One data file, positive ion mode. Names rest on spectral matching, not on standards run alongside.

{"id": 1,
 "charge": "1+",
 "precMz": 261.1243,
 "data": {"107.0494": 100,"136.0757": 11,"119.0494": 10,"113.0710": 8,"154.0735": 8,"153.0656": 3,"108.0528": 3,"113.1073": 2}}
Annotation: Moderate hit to cyclo(tyrosyl-prolyl), O=C1NC(Cc2ccc(O)cc2)C(=O)N2CCCC12; C14H16N2O3 as [M+H]+. The formula is firmer than the structure. Class: Organic acids and derivatives / Carboxylic acids and derivatives. It comes off at 5.6 min.
Peak assignments: m/z 107.0494 C7H7O+; m/z 113.0710 C5H9N2O+; m/z 119.0494 C8H7O+; m/z 136.0757 C8H10NO+; m/z 153.0656 C7H9N2O2+

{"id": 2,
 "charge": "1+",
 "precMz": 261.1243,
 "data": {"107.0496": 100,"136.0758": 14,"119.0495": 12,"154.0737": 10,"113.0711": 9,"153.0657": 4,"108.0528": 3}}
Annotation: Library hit: cyclo(tyrosyl-prolyl); C14H16N2O3; [M+H]+; O=C1NC(Cc2ccc(O)cc2)C(=O)N2CCCC12. Stereochemistry is not determined. Belongs to Organic acids and derivatives / Carboxylic acids and derivatives. It comes off at 5.7 min.
Peak assignments: m/z 107.0496 C7H7O+ hydroxybenzyl; m/z 113.0711 C5H9N2O+; m/z 119.0495 C8H7O+; m/z 136.0758 C8H10NO+ tyrosine immonium; m/z 153.0657 C7H9N2O2+

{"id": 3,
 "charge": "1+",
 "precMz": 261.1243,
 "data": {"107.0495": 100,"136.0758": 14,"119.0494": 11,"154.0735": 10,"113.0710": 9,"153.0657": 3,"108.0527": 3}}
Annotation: Tentative: cyclo(tyrosyl-prolyl) (C14H16N2O3, [M+H]+), O=C1NC(Cc2ccc(O)cc2)C(=O)N2CCCC12, or a close isomer. Belongs to Organic acids and derivatives > Carboxylic acids and derivatives. It comes off at 5.8 min.
Peak assignments: m/z 107.0495 C7H7O+; m/z 113.0710 C5H9N2O+; m/z 119.0494 C8H7O+; m/z 136.0758 C8H10NO+; m/z 153.0657 C7H9N2O2+; m/z 154.0735 C7H10N2O2+•

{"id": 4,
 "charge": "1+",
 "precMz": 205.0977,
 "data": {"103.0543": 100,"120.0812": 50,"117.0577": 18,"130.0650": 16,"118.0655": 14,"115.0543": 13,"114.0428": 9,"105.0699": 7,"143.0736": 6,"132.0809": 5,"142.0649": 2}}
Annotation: Ion formula C11H13N2O2+; adduct and structure open. Likely class: Carboxylic acids and derivatives. Estimated probability 0.97. It comes off at 5.9 min.
Peak assignments: m/z 103.0543 C8H7+; m/z 105.0699 C8H9+; m/z 115.0543 C9H7+ (C2H6N2O2 lost); m/z 117.0577 C8H7N+•; m/z 118.0655 C8H8N+ (C3H5NO2 lost); m/z 120.0812 C8H10N+ (C3H3NO2 lost); m/z 130.0650 C9H8N+ (C2H5NO2 lost); m/z 132.0809 C9H10N+ (C2H3NO2 lost)

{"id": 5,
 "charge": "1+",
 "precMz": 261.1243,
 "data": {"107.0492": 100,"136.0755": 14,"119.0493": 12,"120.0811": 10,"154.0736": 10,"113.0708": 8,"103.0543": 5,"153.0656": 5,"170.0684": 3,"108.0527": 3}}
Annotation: C14H16N2O3, [M+H]+: cyclo(tyrosyl-prolyl) or an isomer (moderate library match). O=C1NC(Cc2ccc(O)cc2)C(=O)N2CCCC12. It comes off at 5.9 min.
Peak assignments: m/z 107.0492 C7H7O+; m/z 113.0708 C5H9N2O+; m/z 119.0493 C8H7O+; m/z 136.0755 C8H10NO+; m/z 153.0656 C7H9N2O2+

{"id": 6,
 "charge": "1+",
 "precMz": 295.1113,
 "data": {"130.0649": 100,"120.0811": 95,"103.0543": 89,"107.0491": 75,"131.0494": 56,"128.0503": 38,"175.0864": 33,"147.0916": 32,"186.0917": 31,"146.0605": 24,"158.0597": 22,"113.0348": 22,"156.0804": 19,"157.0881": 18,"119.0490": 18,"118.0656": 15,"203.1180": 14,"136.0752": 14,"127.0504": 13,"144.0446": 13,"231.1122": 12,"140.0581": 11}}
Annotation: Ion C14H19N2O3S+, likely [M+H]+ of C14H18N2O3S; structure open. Likely class: Carboxylic acids and derivatives. Estimated probability 0.99. It comes off at 6.0 min.
Peak assignments: m/z 103.0543 C8H7+; m/z 107.0491 C7H7O+; m/z 113.0348 C4H5N2O2+; m/z 118.0656 C8H8N+; m/z 119.0490 C8H7O+; m/z 120.0811 C8H10N+; m/z 127.0504 C5H7N2O2+; m/z 128.0503 C9H6N+; m/z 130.0649 C9H8N+; m/z 131.0494 C9H7O+; m/z 136.0752 C8H10NO+; m/z 140.0581 C6H8N2O2+•; m/z 144.0446 C9H6NO+; m/z 146.0605 C9H8NO+; m/z 147.0916 C9H11N2+; m/z 156.0804 C11H10N+; m/z 157.0881 C11H11N+•; m/z 158.0597 C10H8NO+; m/z 175.0864 C10H11N2O+; m/z 186.0917 C12H12NO+; m/z 203.1180 C12H15N2O+ (C2H4O2S lost); m/z 231.1122 C13H15N2O2+ (CH4OS lost)

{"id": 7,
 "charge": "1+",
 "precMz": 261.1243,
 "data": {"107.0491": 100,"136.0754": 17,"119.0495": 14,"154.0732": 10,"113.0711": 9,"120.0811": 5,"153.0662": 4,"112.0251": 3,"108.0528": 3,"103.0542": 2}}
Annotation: Formula C14H16N2O3, ion [M+H]+. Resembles cyclo(tyrosyl-prolyl) (O=C1NC(Cc2ccc(O)cc2)C(=O)N2CCCC12) but not peak for peak; possibly an isomer. It comes off at 6.1 min.
Peak assignments: m/z 107.0491 C7H7O+; m/z 113.0711 C5H9N2O+; m/z 119.0495 C8H7O+; m/z 136.0754 C8H10NO+; m/z 153.0662 C7H9N2O2+

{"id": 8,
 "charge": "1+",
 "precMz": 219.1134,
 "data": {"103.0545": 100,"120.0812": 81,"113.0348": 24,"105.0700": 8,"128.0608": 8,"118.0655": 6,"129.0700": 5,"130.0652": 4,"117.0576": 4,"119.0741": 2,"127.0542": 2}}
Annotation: Ion C12H15N2O2+, likely [M+H]+ of C12H14N2O2; structure open. Likely class: Carboxylic acids and derivatives. Estimated probability 0.99. It comes off at 6.7 min.
Structure candidates for C12H14N2O2 [M+H]+, most likely first: Cyclo(L-Phe-Ala), CC1NC(=O)C(Cc2ccccc2)NC1=O: 15%; not listed: 85%
Peak assignments: m/z 103.0545 C8H7+; m/z 105.0700 C8H9+; m/z 113.0348 C4H5N2O2+; m/z 118.0655 C8H8N+; m/z 120.0812 C8H10N+ (C4H5NO2 lost); m/z 129.0700 C10H9+ (C2H6N2O2 lost); m/z 130.0652 C9H8N+ (C3H7NO2 lost)

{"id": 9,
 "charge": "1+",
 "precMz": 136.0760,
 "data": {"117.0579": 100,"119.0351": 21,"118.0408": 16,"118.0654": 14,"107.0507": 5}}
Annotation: Ion formula C8H10NO+; adduct and structure open. May be an in-source fragment. Estimated probability 1.00. It comes off at 6.7 min.
Peak assignments: m/z 117.0579 C8H7N+•; m/z 118.0408 C8H6O+•; m/z 118.0654 C8H8N+ (H2O lost)

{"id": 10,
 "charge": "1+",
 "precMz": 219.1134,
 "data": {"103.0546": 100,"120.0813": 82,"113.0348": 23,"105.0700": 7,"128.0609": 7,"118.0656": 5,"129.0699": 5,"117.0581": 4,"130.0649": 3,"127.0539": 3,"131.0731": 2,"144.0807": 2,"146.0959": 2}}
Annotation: Ion C12H15N2O2+, likely [M+H]+ of C12H14N2O2; structure open. Likely class: Carboxylic acids and derivatives. Estimated probability 0.99. It comes off at 6.7 min.
Structure candidates for C12H14N2O2 [M+H]+, most likely first: Cyclo(L-Phe-Ala), CC1NC(=O)C(Cc2ccccc2)NC1=O: 15%; not listed: 85%
Peak assignments: m/z 103.0546 C8H7+; m/z 105.0700 C8H9+; m/z 113.0348 C4H5N2O2+; m/z 118.0656 C8H8N+; m/z 120.0813 C8H10N+ (C4H5NO2 lost); m/z 129.0699 C10H9+ (C2H6N2O2 lost)

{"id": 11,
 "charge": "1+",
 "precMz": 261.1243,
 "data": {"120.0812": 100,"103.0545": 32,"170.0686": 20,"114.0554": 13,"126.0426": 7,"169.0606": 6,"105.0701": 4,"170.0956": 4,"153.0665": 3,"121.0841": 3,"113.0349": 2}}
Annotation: Formula C14H16N2O3, ion [M+H]+. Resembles cyclo(Phe-4-Hyp) (O=C1NC(Cc2ccccc2)C(=O)N2CC(O)CC12) but not peak for peak; possibly an isomer. (Carboxylic acids and derivatives). It comes off at 6.9 min.
Peak assignments: m/z 103.0545 C8H7+; m/z 105.0701 C8H9+; m/z 113.0349 C4H5N2O2+; m/z 114.0554 C5H8NO2+; m/z 120.0812 C8H10N+; m/z 153.0665 C7H9N2O2+; m/z 169.0606 C7H9N2O3+ (C7H8 lost); m/z 170.0686 C7H10N2O3+•

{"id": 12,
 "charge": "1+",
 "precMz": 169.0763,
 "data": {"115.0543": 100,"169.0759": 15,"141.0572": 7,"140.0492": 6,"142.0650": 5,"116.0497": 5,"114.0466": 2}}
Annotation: Putatively Norharman (C11H8N2, [M+H]+): c1ccc2c(c1)[nH]c1cnccc12. (Organoheterocyclic compounds / Indoles and derivatives). It comes off at 7.1 min.
Peak assignments: m/z 115.0543 C9H7+ (C2H2N2 lost); m/z 116.0497 C8H6N+ (C3H3N lost); m/z 140.0492 C10H6N+ (CH3N lost); m/z 142.0650 C10H8N+ (HCN lost); m/z 169.0759 precursor

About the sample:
Study organism: Environmental
Mass spectrometer: Agilent 6545 LC/Q-TOF
Treatment: Betamethasone
Medium: GAM medium
Project: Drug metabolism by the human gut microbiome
Keywords: Human microbiome, drug metabolism
Repository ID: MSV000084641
